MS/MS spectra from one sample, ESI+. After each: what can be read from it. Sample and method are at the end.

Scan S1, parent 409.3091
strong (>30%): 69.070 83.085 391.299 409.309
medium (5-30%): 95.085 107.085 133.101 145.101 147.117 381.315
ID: Ion formula probably C28H41O2+. Confidence 0.81. Retention 7.2 min.
Fragment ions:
- 409.309: C28H41O2+ (precursor)
- 391.299: C28H39O+ loss of H2O
- 381.315: C27H41O+ loss of CO
- 147.117: C11H15+
- 145.101: C11H13+
- 133.101: C10H13+
- 107.085: C8H11+
- 95.085: C7H11+
- 83.085: C6H11+
- 69.070: C5H9+

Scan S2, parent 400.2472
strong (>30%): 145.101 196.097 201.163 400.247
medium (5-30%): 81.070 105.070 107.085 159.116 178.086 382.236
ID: Tentative: Altersetin (C24H33NO4, [M+H]+), CC=CC=CC1C=CC2CC(C)CCC2C1(C)C(O)=C1C(=O)C(C(C)O)N=C1O, or a close isomer. The spectrum does not separate it from CC=CC=CC1C=CC2CC(C)CCC2C1(C)C(=O)c1c(O)[nH]c(C(C)O)c1O. Belongs to Organoheterocyclic compounds / Pyrrolines. Retention 7.2 min.
Fragment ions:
- 400.247: C24H34NO4+ (precursor)
- 382.236: C24H32NO3+ loss of H2O
- 201.163: C15H21+ loss of C9H13NO4
- 196.097: C10H14NO3+
- 178.086: C10H12NO2+
- 159.116: C12H15+
- 145.101: C11H13+
- 107.085: C8H11+
- 105.070: C8H9+
- 81.070: C6H9+

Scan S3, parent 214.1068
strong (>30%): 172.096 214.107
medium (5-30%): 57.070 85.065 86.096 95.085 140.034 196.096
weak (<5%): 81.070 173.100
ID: The ion is C10H16NO4+. May be an in-source fragment. Confidence 1.00. Retention 7.2 min.
Fragment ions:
- 214.107: C10H16NO4+ (precursor)
- 196.096: C10H14NO3+ loss of H2O
- 172.096: C8H14NO3+ loss of C2H2O
- 140.034: C6H6NO3+ loss of C4H10O
- 95.085: C7H11+ loss of C3H5NO4
- 86.096: C5H12N+ loss of C5H4O4
- 85.065: C5H9O+ loss of C5H7NO3
- 81.070: C6H9+ loss of C4H7NO4
- 57.070: C4H9+ loss of C6H7NO4

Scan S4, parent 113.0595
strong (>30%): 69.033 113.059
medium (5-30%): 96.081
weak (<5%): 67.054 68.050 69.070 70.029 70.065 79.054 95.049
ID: The ion is C6H9O2+. May be an in-source fragment. Confidence 1.00. Retention 7.2 min.
Fragment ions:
- 113.059: C6H9O2+ (precursor)
- 69.070: C5H9+ loss of CO2
- 69.033: C4H5O+ loss of C2H4O

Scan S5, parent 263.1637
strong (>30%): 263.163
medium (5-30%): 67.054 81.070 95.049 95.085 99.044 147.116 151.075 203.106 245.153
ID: The ion is C16H23O3+. Confidence 1.00. Retention 7.2 min.
Fragment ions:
- 263.163: C16H23O3+ (precursor)
- 245.153: C16H21O2+ loss of H2O
- 203.106: C13H15O2+ loss of C3H8O
- 151.075: C9H11O2+ loss of C7H12O
- 147.116: C11H15+ loss of C5H8O3
- 99.044: C5H7O2+ loss of C11H16O
- 95.085: C7H11+ loss of C9H12O3
- 95.049: C6H7O+ loss of C10H16O2
- 81.070: C6H9+ loss of C10H14O3
- 67.054: C5H7+ loss of C11H16O3
Chance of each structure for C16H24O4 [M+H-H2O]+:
- CC1CCCC=CC2CC(O)CC2C(O)C=CC(=O)O1, p=0.28
- something else, p=0.72

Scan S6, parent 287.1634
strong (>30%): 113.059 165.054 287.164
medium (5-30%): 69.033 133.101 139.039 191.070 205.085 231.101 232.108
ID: The ion is C18H23O3+. Confidence 0.99. Retention 7.2 min.
Fragment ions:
- 287.164: C18H23O3+ (precursor)
- 232.108: C14H16O3+•
- 231.101: C14H15O3+ loss of C4H8
- 205.085: C12H13O3+ loss of C6H10
- 191.070: C11H11O3+ loss of C7H12
- 165.054: C9H9O3+ loss of C9H14
- 139.039: C7H7O3+ loss of C11H16
- 133.101: C10H13+ loss of C8H10O3
- 113.059: C6H9O2+ loss of C12H14O
- 69.033: C4H5O+

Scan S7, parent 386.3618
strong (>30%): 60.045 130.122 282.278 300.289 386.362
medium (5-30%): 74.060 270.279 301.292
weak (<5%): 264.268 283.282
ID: The ion is C23H48NO3+. Confidence 0.96. Retention 7.2 min.
Fragment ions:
- 386.362: C23H48NO3+ (precursor)
- 300.289: C18H38NO2+ loss of C5H10O
- 282.278: C18H36NO+ loss of C5H12O2
- 270.279: C17H36NO+ loss of C6H12O2
- 130.122: C7H16NO+
- 74.060: C3H8NO+
- 60.045: C2H6NO+

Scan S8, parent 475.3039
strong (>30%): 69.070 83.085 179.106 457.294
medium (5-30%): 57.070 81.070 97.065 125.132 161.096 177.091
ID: Ion formula probably C28H43O6+. Confidence 0.70. Retention 7.2 min.
Fragment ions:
- 457.294: C28H41O5+ loss of H2O
- 179.106: C11H15O2+
- 177.091: C11H13O2+
- 161.096: C11H13O+
- 125.132: C9H17+
- 97.065: C6H9O+
- 83.085: C6H11+
- 81.070: C6H9+
- 69.070: C5H9+
- 57.070: C4H9+

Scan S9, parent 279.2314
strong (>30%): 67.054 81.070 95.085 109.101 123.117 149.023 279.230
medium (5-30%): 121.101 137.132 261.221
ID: The ion is C18H31O2+. Confidence 1.00. Retention 7.2 min.
Fragment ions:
- 279.230: C18H31O2+ (precursor)
- 261.221: C18H29O+ loss of H2O
- 137.132: C10H17+ loss of C8H14O2
- 123.117: C9H15+ loss of C9H16O2
- 121.101: C9H13+ loss of C9H18O2
- 109.101: C8H13+ loss of C10H18O2
- 95.085: C7H11+ loss of C11H20O2
- 81.070: C6H9+ loss of C12H22O2
- 67.054: C5H7+

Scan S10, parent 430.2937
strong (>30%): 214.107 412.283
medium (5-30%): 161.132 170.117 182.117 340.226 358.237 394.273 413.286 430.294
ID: C26H39NO4, [M+H]+, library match (level 2). SMILES CCC(C)c1c(O)c(C(=O)C2C3C(C)CC(C)CC3C=CC2C2(C)OC2C)c(O)n1C. Retention 7.3 min.
Fragment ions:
- 430.294: C26H40NO4+ (precursor)
- 412.283: C26H38NO3+ loss of H2O
- 394.273: C26H36NO2+ loss of 2 H2O
- 358.237: C22H32NO3+ (*C1C=CC2CC(C)CC(C)C2C1C(=O)c1c(O)c(C(C)CC)n(C)c1O)
- 340.226: C22H30NO2+ loss of C4H10O2
- 214.107: C10H16NO4+
- 182.117: C10H16NO2+
- 170.117: C9H16NO2+ (*c1c(O)c(C(C)CC)n(C)c1O)
- 161.132: C12H17+

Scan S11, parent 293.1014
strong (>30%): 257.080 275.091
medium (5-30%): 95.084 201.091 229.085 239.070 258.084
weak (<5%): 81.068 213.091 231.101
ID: [M+H]+ of C15H16O6. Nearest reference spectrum Altenuene, COc1cc(O)c2c(c1)C1=CC(O)C(O)CC1(C)OC2=O; the fit is partial, so an isomer is as likely. Belongs to Benzopyrans. Retention 7.3 min.
Fragment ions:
- 275.091: C15H15O5+ loss of H2O
- 257.080: C15H13O4+ loss of 2 H2O
- 239.070: C15H11O3+ loss of 3 H2O
- 231.101: C14H15O3+ loss of CH2O3
- 229.085: C14H13O3+ loss of CH2O2 + H2O
- 213.091: C14H13O2+ loss of CH4O4
- 201.091: C13H13O2+ loss of C2H4O4

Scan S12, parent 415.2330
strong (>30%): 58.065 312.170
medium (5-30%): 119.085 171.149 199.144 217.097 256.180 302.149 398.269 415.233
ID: [M+H]+ of C22H30N4O4. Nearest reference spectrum Tentoxin, CC(C)CC1NC(=O)C(C)N(C)C(=O)CNC(=O)C(=Cc2ccccc2)N(C)C1=O; the fit is partial, so an isomer is as likely. Belongs to Carboxylic acids and derivatives. Retention 7.3 min.
Fragment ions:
- 415.233: C22H31N4O4+ (precursor)
- 312.170: C18H22N3O2+ loss of C4H9NO2
- 302.149: C16H20N3O3+ loss of C6H11NO
- 256.180: C16H22N3+ loss of C6H9NO4
- 217.097: C12H13N2O2+ loss of C10H18N2O2
- 199.144: C10H19N2O2+
- 171.149: C9H19N2O+
- 58.065: C3H8N+

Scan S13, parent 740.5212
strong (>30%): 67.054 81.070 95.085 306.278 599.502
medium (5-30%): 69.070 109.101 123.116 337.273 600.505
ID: phosphatidylethanolamine; PE 36:4; C41H74NO8P; [M+H]+. Sum composition; the individual chains are not resolved. Retention 7.3 min.
Fragment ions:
- 599.502: C39H67O4+ loss of C2H8NO4P
- 337.273: C21H37O3+
- 306.278: C20H36NO+
- 123.116: C9H15+
- 109.101: C8H13+
- 95.085: C7H11+
- 81.070: C6H9+
- 69.070: C5H9+
- 67.054: C5H7+

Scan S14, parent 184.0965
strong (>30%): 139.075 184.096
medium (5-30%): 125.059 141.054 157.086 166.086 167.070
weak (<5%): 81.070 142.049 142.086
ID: Ion C9H14NO3+, likely [M+H]+ of C9H13NO3; structure open. Confidence 0.91. Retention 7.3 min.
Fragment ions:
- 184.096: C9H14NO3+ (precursor)
- 167.070: C9H11O3+ loss of NH3
- 166.086: C9H12NO2+ loss of H2O
- 157.086: C8H13O3+ loss of HCN
- 142.086: C7H12NO2+ loss of C2H2O
- 142.049: C6H8NO3+ loss of C3H6
- 141.054: C7H9O3+ loss of C2H5N
- 139.075: C8H11O2+ loss of CH3NO
- 125.059: C7H9O2+ loss of C2H5NO
- 81.070: C6H9+ loss of C3H5NO3
Chance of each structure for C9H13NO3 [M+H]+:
- 3-Aipta, CC(=O)C1=C(O)C(C(C)C)NC1=O, p=0.15
- something else, p=0.85

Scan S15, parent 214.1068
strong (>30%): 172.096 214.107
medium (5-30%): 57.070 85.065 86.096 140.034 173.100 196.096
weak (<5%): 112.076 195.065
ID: The ion is C10H16NO4+. Confidence 1.00. Retention 7.4 min.
Fragment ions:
- 214.107: C10H16NO4+ (precursor)
- 196.096: C10H14NO3+ loss of H2O
- 172.096: C8H14NO3+ loss of C2H2O
- 140.034: C6H6NO3+ loss of C4H10O
- 112.076: C6H10NO+ loss of C4H6O3
- 86.096: C5H12N+ loss of C5H4O4
- 85.065: C5H9O+ loss of C5H7NO3
- 57.070: C4H9+ loss of C6H7NO4

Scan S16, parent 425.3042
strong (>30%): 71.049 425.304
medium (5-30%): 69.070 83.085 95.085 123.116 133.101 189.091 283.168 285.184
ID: The ion is C28H41O3+. Confidence 1.00. Retention 7.4 min.
Fragment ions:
- 425.304: C28H41O3+ (precursor)
- 285.184: C19H25O2+ loss of C9H16O
- 283.168: C19H23O2+ loss of C9H18O
- 189.091: C12H13O2+
- 133.101: C10H13+
- 123.116: C9H15+
- 95.085: C7H11+
- 83.085: C6H11+
- 71.049: C4H7O+
- 69.070: C5H9+

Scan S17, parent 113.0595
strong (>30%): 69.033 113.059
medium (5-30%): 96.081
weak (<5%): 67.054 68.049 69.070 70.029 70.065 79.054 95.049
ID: The ion is C6H9O2+. May be an in-source fragment. Confidence 1.00. Retention 7.4 min.
Fragment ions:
- 113.059: C6H9O2+ (precursor)
- 69.070: C5H9+ loss of CO2
- 69.033: C4H5O+ loss of C2H4O

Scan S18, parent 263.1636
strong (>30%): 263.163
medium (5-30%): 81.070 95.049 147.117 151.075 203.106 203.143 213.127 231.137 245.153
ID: Ion C16H23O3+, likely [M+H]+ of C16H22O3; structure open. Confidence 0.85. Retention 7.4 min.
Fragment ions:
- 263.163: C16H23O3+ (precursor)
- 245.153: C16H21O2+ loss of H2O
- 231.137: C15H19O2+ loss of CH4O
- 213.127: C15H17O+ loss of CH6O2
- 203.143: C14H19O+ loss of C2H4O2
- 203.106: C13H15O2+ loss of C3H8O
- 151.075: C9H11O2+ loss of C7H12O
- 147.117: C11H15+ loss of C5H8O3
- 95.049: C6H7O+ loss of C10H16O2
- 81.070: C6H9+ loss of C10H14O3

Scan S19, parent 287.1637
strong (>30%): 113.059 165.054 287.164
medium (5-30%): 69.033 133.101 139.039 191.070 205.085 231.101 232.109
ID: The ion is C18H23O3+. Confidence 0.99. Retention 7.4 min.
Fragment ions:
- 287.164: C18H23O3+ (precursor)
- 232.109: C14H16O3+•
- 231.101: C14H15O3+ loss of C4H8
- 205.085: C12H13O3+ loss of C6H10
- 191.070: C11H11O3+ loss of C7H12
- 165.054: C9H9O3+ loss of C9H14
- 139.039: C7H7O3+ loss of C11H16
- 133.101: C10H13+ loss of C8H10O3
- 113.059: C6H9O2+ loss of C12H14O
- 69.033: C4H5O+

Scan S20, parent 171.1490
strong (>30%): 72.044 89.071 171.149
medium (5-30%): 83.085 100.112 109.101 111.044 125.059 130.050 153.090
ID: Ion C9H19N2O+, likely [M+H]+ of C9H18N2O; structure open. Confidence 0.94. Retention 7.4 min.
Fragment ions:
- 171.149: C9H19N2O+ (precursor)
- 109.101: C8H13+ loss of CH6N2O
- 100.112: C6H14N+ loss of C3H5NO
- 89.071: C3H9N2O+ loss of C6H10
- 83.085: C6H11+ loss of C3H8N2O
- 72.044: C3H6NO+ loss of C6H13N
Chance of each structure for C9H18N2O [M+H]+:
- 3-Cyclohexyl-1,1-dimethylurea, CN(C)C(=O)NC1CCCCC1, p=0.14
- something else, p=0.86

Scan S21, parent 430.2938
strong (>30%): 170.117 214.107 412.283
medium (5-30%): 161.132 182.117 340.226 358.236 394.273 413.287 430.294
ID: C26H39NO4, [M+H]+, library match (level 2). SMILES CCC(C)c1c(O)c(C(=O)C2C3C(C)CC(C)CC3C=CC2C2(C)OC2C)c(O)n1C. Retention 7.4 min.
Fragment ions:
- 430.294: C26H40NO4+ (precursor)
- 412.283: C26H38NO3+ loss of H2O
- 394.273: C26H36NO2+ loss of 2 H2O
- 358.236: C22H32NO3+ (*C1C=CC2CC(C)CC(C)C2C1C(=O)c1c(O)c(C(C)CC)n(C)c1O)
- 340.226: C22H30NO2+ loss of C4H10O2
- 214.107: C10H16NO4+
- 182.117: C10H16NO2+
- 170.117: C9H16NO2+ (*c1c(O)c(C(C)CC)n(C)c1O)
- 161.132: C12H17+

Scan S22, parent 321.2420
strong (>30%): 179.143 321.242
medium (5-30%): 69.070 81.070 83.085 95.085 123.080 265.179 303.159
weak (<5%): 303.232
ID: The ion is C20H33O3+. Confidence 0.99. Retention 7.4 min.
Fragment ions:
- 321.242: C20H33O3+ (precursor)
- 303.232: C20H31O2+ loss of H2O
- 265.179: C16H25O3+ loss of C4H8
- 179.143: C12H19O+ loss of C8H14O2
- 123.080: C8H11O+ loss of C12H22O2
- 95.085: C7H11+
- 83.085: C6H11+
- 81.070: C6H9+
- 69.070: C5H9+

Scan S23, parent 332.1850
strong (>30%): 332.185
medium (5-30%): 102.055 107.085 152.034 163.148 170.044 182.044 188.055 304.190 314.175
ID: The ion is C19H26NO4+. Confidence 1.00. Retention 7.5 min.
Fragment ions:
- 332.185: C19H26NO4+ (precursor)
- 314.175: C19H24NO3+ loss of H2O
- 304.190: C18H26NO3+ loss of CO
- 182.044: C8H8NO4+ loss of C11H18
- 170.044: C7H8NO4+ loss of C12H18
- 163.148: C12H19+ loss of C7H7NO4
- 152.034: C7H6NO3+ loss of C12H20O
- 107.085: C8H11+
- 102.055: C4H8NO2+

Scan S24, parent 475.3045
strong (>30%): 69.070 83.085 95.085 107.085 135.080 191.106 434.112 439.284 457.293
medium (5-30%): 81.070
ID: The ion is C28H43O6+. Confidence 0.95. Retention 7.5 min.
Fragment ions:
- 457.293: C28H41O5+ loss of H2O
- 439.284: C28H39O4+ loss of 2 H2O
- 191.106: C12H15O2+
- 135.080: C9H11O+
- 107.085: C8H11+
- 95.085: C7H11+
- 83.085: C6H11+
- 81.070: C6H9+
- 69.070: C5H9+

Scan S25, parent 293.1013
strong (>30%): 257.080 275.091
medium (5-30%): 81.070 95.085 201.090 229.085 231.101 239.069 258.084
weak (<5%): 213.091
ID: Formula C15H16O6, ion [M+H]+. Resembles Altenuene (C1=C2c3cc(OC)cc(O)c3C(=O)OC2(C)CC(O)C1O) but not peak for peak; possibly an isomer. Belongs to Organoheterocyclic compounds / Benzopyrans. Retention 7.5 min.
Fragment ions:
- 275.091: C15H15O5+ loss of H2O
- 257.080: C15H13O4+ loss of 2 H2O
- 239.069: C15H11O3+ loss of 3 H2O
- 231.101: C14H15O3+ loss of CH2O3
- 229.085: C14H13O3+ loss of CH2O2 + H2O
- 213.091: C14H13O2+ loss of CH4O4
- 201.090: C13H13O2+ loss of C2H4O4

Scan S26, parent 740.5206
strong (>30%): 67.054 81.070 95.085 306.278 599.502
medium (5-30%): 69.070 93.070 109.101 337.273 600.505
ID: Fragments are those of a phosphatidylethanolamine. Mass fits PE 36:4, C41H74NO8P, as [M+H]+. Retention 7.5 min.
Fragment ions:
- 599.502: C39H67O4+ loss of C2H8NO4P
- 337.273: C21H37O3+
- 306.278: C20H36NO+
- 109.101: C8H13+
- 95.085: C7H11+
- 93.070: C7H9+
- 81.070: C6H9+
- 69.070: C5H9+
- 67.054: C5H7+

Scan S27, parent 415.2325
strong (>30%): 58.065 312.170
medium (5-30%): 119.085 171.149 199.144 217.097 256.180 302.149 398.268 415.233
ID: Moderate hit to Tentoxin, CC(C)CC1NC(=O)C(C)N(C)C(=O)CNC(=O)C(=Cc2ccccc2)N(C)C1=O; C22H30N4O4 as [M+H]+. The formula is firmer than the structure. Belongs to Carboxylic acids and derivatives. Retention 7.5 min.
Fragment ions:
- 415.233: C22H31N4O4+ (precursor)
- 312.170: C18H22N3O2+ loss of C4H9NO2
- 302.149: C16H20N3O3+ loss of C6H11NO
- 256.180: C16H22N3+ loss of C6H9NO4
- 217.097: C12H13N2O2+ loss of C10H18N2O2
- 199.144: C10H19N2O2+
- 171.149: C9H19N2O+
- 58.065: C3H8N+

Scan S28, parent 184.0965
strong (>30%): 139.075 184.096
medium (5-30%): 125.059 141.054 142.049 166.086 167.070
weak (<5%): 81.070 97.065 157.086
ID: The ion is C9H14NO3+. Confidence 1.00. Retention 7.5 min.
Fragment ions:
- 184.096: C9H14NO3+ (precursor)
- 167.070: C9H11O3+ loss of NH3
- 166.086: C9H12NO2+ loss of H2O
- 157.086: C8H13O3+ loss of HCN
- 142.049: C6H8NO3+ loss of C3H6
- 141.054: C7H9O3+ loss of C2H5N
- 139.075: C8H11O2+ loss of CH3NO
- 125.059: C7H9O2+ loss of C2H5NO
- 97.065: C6H9O+ loss of C3H5NO2
- 81.070: C6H9+ loss of C3H5NO3

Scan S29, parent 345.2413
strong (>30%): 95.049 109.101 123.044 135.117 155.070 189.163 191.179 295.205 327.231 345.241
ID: The ion is C22H33O3+. Class: Prenol lipids. Confidence 1.00. Retention 7.5 min.
Fragment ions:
- 345.241: C22H33O3+ (precursor)
- 327.231: C22H31O2+ loss of H2O
- 295.205: C21H27O+ loss of CH6O2
- 191.179: C14H23+ loss of C8H10O3
- 189.163: C14H21+ loss of C8H12O3
- 155.070: C8H11O3+ loss of C14H22
- 135.117: C10H15+
- 123.044: C7H7O2+
- 109.101: C8H13+
- 95.049: C6H7O+

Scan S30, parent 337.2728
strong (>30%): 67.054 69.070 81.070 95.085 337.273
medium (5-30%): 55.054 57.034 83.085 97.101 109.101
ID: The ion is C21H37O3+. Confidence 1.00. Retention 7.5 min.
Fragment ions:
- 337.273: C21H37O3+ (precursor)
- 109.101: C8H13+
- 97.101: C7H13+
- 95.085: C7H11+
- 83.085: C6H11+
- 81.070: C6H9+
- 69.070: C5H9+
- 67.054: C5H7+
- 57.034: C3H5O+
- 55.054: C4H7+

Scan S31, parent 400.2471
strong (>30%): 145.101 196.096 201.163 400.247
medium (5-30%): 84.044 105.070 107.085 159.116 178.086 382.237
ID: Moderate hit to Altersetin, CC=CC=CC1C=CC2CC(C)CCC2C1(C)C(O)=C1C(=O)C(C(C)O)N=C1O; C24H33NO4 as [M+H]+. The formula is firmer than the structure. Ambiguous: CC=CC=CC1C=CC2CC(C)CCC2C1(C)C(=O)c1c(O)[nH]c(C(C)O)c1O fits too. Belongs to Pyrrolines. Retention 7.5 min.
Fragment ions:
- 400.247: C24H34NO4+ (precursor)
- 382.237: C24H32NO3+ loss of H2O
- 201.163: C15H21+ loss of C9H13NO4
- 196.096: C10H14NO3+
- 178.086: C10H12NO2+
- 159.116: C12H15+
- 145.101: C11H13+
- 107.085: C8H11+
- 105.070: C8H9+
- 84.044: C4H6NO+

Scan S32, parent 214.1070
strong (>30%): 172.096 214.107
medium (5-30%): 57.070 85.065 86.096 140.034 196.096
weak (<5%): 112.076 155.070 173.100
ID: The ion is C10H16NO4+. Confidence 1.00. Retention 7.5 min.
Fragment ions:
- 214.107: C10H16NO4+ (precursor)
- 196.096: C10H14NO3+ loss of H2O
- 172.096: C8H14NO3+ loss of C2H2O
- 140.034: C6H6NO3+ loss of C4H10O
- 86.096: C5H12N+ loss of C5H4O4
- 85.065: C5H9O+ loss of C5H7NO3
- 57.070: C4H9+ loss of C6H7NO4

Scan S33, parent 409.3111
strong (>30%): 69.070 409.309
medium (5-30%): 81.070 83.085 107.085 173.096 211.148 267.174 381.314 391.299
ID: The ion is C28H41O2+. Confidence 0.93. Retention 7.6 min.
Fragment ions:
- 409.309: C28H41O2+ (precursor)
- 391.299: C28H39O+ loss of H2O
- 381.314: C27H41O+ loss of CO
- 267.174: C19H23O+ loss of C9H18O
- 211.148: C16H19+ loss of C12H22O2
- 173.096: C12H13O+
- 107.085: C8H11+
- 83.085: C6H11+
- 81.070: C6H9+
- 69.070: C5H9+

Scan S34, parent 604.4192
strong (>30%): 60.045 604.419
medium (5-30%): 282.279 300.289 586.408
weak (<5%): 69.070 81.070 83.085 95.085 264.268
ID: Ion formula probably C35H58NO7+. Confidence 0.61. Retention 7.6 min.
Fragment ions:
- 604.419: C35H58NO7+ (precursor)
- 586.408: C35H56NO6+ loss of H2O
- 300.289: C18H38NO2+
- 282.279: C18H36NO+
- 264.268: C18H34N+
- 95.085: C7H11+
- 83.085: C6H11+
- 81.070: C6H9+
- 69.070: C5H9+
- 60.045: C2H6NO+

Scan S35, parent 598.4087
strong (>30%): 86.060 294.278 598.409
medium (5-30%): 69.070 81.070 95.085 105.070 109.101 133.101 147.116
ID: The ion is C36H56NO6+. Confidence 0.94. Retention 7.6 min.
Fragment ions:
- 598.409: C36H56NO6+ (precursor)
- 294.278: C19H36NO+
- 147.116: C11H15+
- 133.101: C10H13+
- 109.101: C8H13+
- 105.070: C8H9+
- 95.085: C7H11+
- 86.060: C4H8NO+
- 81.070: C6H9+
- 69.070: C5H9+

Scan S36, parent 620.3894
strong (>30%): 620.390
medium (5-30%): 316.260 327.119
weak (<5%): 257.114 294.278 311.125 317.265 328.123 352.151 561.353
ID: The ion is C36H55NNaO6+. This ion alone may not settle the call. Confidence 0.92. Retention 7.6 min.
Fragment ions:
- 620.390: C36H55NNaO6+ (precursor)
- 561.353: C34H50NaO5+ loss of C2H5NO
- 352.151: C19H23NNaO4+
- 327.119: C17H20NaO5+
- 316.260: C19H35NNaO+
- 311.125: C17H20NaO4+
- 294.278: C19H36NO+

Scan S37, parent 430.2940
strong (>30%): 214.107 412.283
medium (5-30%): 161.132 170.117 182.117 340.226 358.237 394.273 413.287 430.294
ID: Level 2: C26H39NO4 | [M+H]+ | CCC(C)c1c(O)c(C(=O)C2C3C(C)CC(C)CC3C=CC2C2(C)OC2C)c(O)n1C. Retention 7.6 min.
Fragment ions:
- 430.294: C26H40NO4+ (precursor)
- 412.283: C26H38NO3+ loss of H2O
- 394.273: C26H36NO2+ loss of 2 H2O
- 358.237: C22H32NO3+ (*C1C=CC2CC(C)CC(C)C2C1C(=O)c1c(O)c(C(C)CC)n(C)c1O)
- 340.226: C22H30NO2+ loss of C4H10O2
- 214.107: C10H16NO4+
- 182.117: C10H16NO2+
- 170.117: C9H16NO2+ (*c1c(O)c(C(C)CC)n(C)c1O)
- 161.132: C12H17+

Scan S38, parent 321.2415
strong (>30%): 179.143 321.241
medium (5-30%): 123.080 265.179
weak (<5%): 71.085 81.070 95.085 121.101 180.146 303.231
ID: The ion is C20H33O3+. Confidence 1.00. Retention 7.6 min.
Fragment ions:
- 321.241: C20H33O3+ (precursor)
- 303.231: C20H31O2+ loss of H2O
- 265.179: C16H25O3+ loss of C4H8
- 179.143: C12H19O+ loss of C8H14O2
- 123.080: C8H11O+ loss of C12H22O2
- 121.101: C9H13+
- 95.085: C7H11+
- 81.070: C6H9+
- 71.085: C5H11+

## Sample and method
Species: Alternaria
Instrument: Q Exactive
Extract: ethyl acetate
Material: fungal culture extract
Time: 3 weeks
Method: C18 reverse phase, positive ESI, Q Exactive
Study: Chemical and Genetic Fungal Diversity
Keywords: LCMS, ALTERNARIA
Accession: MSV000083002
